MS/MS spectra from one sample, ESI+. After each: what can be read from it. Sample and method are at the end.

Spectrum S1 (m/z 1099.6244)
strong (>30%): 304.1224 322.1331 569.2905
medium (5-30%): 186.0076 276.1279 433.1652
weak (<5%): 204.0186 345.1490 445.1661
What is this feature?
No annotation. tR 8.2 min.

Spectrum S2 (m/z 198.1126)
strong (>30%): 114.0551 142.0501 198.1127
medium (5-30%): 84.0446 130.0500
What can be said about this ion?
Composition C10H16NO3+; not identified further. Class: Carboxylic acids and derivatives. May be an in-source fragment. tR 8.2 min.
Fragment ions: 198.1127 C10H16NO3+ precursor; 114.0551 C5H8NO2+ (C5H8O lost); 84.0446 C4H6NO+

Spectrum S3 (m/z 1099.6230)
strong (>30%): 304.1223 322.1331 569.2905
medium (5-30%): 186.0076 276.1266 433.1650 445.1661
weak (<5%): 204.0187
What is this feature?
Unassigned. tR 8.2 min.

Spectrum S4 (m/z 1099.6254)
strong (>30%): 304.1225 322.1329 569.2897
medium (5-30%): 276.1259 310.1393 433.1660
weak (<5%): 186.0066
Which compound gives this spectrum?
No confident match or formula. tR 8.2 min.

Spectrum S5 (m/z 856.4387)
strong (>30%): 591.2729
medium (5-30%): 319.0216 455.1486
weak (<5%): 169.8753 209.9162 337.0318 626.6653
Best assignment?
Unassigned. tR 8.2 min.

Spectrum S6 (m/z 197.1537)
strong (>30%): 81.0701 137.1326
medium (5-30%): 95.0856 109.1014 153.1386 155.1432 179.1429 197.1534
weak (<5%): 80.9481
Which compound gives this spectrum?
Composition C12H21O2+; not identified further. tR 8.3 min.
Fragment ions: 197.1534 C12H21O2+ precursor; 179.1429 C12H19O+ (H2O lost); 155.1432 C10H19O+ (C2H2O lost); 137.1326 C10H17+ (C2H4O2 lost); 109.1014 C8H13+ (C4H8O2 lost); 95.0856 C7H11+; 81.0701 C6H9+

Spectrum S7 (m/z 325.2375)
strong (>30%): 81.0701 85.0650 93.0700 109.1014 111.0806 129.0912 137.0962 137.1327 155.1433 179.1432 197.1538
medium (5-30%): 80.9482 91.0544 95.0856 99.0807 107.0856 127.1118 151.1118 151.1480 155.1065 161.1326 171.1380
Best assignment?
Ion formula probably C19H33O4+. tR 8.3 min.
Fragment ions: 197.1538 C12H21O2+; 179.1432 C12H19O+; 171.1380 C10H19O2+; 161.1326 C12H17+; 155.1433 C10H19O+; 155.1065 C9H15O2+; 151.1480 C11H19+; 151.1118 C10H15O+; 137.1327 C10H17+; 137.0962 C9H13O+; 129.0912 C7H13O2+; 127.1118 C8H15O+; 111.0806 C7H11O+; 109.1014 C8H13+; 107.0856 C8H11+; 99.0807 C6H11O+; 95.0856 C7H11+; 93.0700 C7H9+; 91.0544 C7H7+; 85.0650 C5H9O+; 81.0701 C6H9+

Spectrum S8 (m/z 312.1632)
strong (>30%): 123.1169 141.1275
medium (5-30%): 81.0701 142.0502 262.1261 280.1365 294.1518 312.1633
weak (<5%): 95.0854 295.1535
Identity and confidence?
Composition C16H26NO3S+; not identified further. tR 8.4 min.
Fragment ions: 312.1633 C16H26NO3S+ precursor; 294.1518 C16H24NO2S+ (H2O lost); 280.1365 C15H22NO2S+ (CH4O lost); 262.1261 C15H20NOS+ (CH6O2 lost); 141.1275 C9H17O+; 123.1169 C9H15+; 95.0854 C7H11+; 81.0701 C6H9+

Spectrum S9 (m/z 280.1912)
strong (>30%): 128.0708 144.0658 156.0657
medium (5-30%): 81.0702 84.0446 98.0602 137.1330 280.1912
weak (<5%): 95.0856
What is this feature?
Composition C16H26NO3+; not identified further. tR 9.1 min.
Fragment ions: 280.1912 C16H26NO3+ precursor; 156.0657 C7H10NO3+; 144.0658 C6H10NO3+; 137.1330 C10H17+; 128.0708 C6H10NO2+; 98.0602 C5H8NO+; 95.0856 C7H11+; 84.0446 C4H6NO+; 81.0702 C6H9+

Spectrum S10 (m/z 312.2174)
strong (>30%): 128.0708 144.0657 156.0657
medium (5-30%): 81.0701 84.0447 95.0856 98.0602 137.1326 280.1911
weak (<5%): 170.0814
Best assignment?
Ion formula probably C17H30NO4+. tR 9.1 min.
Fragment ions: 280.1911 C16H26NO3+ (CH4O lost); 170.0814 C8H12NO3+; 156.0657 C7H10NO3+; 144.0657 C6H10NO3+; 137.1326 C10H17+; 128.0708 C6H10NO2+; 98.0602 C5H8NO+; 95.0856 C7H11+; 84.0447 C4H6NO+; 81.0701 C6H9+

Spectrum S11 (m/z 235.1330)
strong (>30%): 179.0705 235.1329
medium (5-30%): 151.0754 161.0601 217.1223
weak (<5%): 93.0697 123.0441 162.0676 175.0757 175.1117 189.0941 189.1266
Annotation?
Composition C14H19O3+; not identified further. tR 9.4 min.
Fragment ions: 235.1329 C14H19O3+ precursor; 217.1223 C14H17O2+ (H2O lost); 179.0705 C10H11O3+ (C4H8 lost); 175.1117 C12H15O+ (C2H4O2 lost); 175.0757 C11H11O2+ (C3H8O lost); 161.0601 C10H9O2+ (C4H10O lost); 151.0754 C9H11O2+ (C5H8O lost); 123.0441 C7H7O2+; 93.0697 C7H9+

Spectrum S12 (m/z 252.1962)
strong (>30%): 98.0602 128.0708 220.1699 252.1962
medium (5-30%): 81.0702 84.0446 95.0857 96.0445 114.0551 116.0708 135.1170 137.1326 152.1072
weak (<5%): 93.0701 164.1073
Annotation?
Composition C15H26NO2+; not identified further. tR 9.6 min.
Fragment ions: 252.1962 C15H26NO2+ precursor; 220.1699 C14H22NO+ (CH4O lost); 164.1073 C10H14NO+ (C5H12O lost); 152.1072 C9H14NO+; 137.1326 C10H17+; 135.1170 C10H15+; 128.0708 C6H10NO2+; 116.0708 C5H10NO2+; 114.0551 C5H8NO2+; 98.0602 C5H8NO+; 96.0445 C5H6NO+; 95.0857 C7H11+; 93.0701 C7H9+; 84.0446 C4H6NO+; 81.0702 C6H9+

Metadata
MS platform: Q Exactive
Method: Q Exactive LC-MS
Run type: standard
Material: L-NGG
Dataset: 220420 PlumesBlooms EnvMetabOrbi
MassIVE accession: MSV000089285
